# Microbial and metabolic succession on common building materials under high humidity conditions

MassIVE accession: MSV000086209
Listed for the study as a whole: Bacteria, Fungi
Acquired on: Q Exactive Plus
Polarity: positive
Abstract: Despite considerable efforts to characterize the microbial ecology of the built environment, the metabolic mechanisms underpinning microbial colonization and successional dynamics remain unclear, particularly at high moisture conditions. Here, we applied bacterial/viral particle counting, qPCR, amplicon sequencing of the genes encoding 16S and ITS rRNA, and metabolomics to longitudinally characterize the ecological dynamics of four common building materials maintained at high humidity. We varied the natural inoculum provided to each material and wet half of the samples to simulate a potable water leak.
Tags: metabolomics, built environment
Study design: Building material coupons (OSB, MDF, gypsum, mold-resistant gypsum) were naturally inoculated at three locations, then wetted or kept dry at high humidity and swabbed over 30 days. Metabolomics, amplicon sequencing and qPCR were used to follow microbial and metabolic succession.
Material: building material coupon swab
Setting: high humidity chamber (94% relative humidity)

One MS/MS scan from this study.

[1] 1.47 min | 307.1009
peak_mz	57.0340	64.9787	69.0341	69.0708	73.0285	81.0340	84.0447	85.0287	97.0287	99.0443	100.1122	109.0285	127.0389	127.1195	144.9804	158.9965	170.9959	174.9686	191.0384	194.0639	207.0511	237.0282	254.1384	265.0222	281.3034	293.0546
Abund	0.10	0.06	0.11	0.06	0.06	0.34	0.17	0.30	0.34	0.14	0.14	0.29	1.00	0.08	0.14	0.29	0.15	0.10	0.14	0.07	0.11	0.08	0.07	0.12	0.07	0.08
The ion is C12H19O9+.
Peak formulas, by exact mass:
- 57.0340 = C3H5O+
- 69.0341 = C4H5O+
- 69.0708 = C5H9+
- 73.0285 = C3H5O2+
- 81.0340 = C5H5O+
- 85.0287 = C4H5O2+
- 97.0287 = C5H5O2+
- 99.0443 = C5H7O2+
- 109.0285 = C6H5O2+
- 127.0389 = C6H7O3+
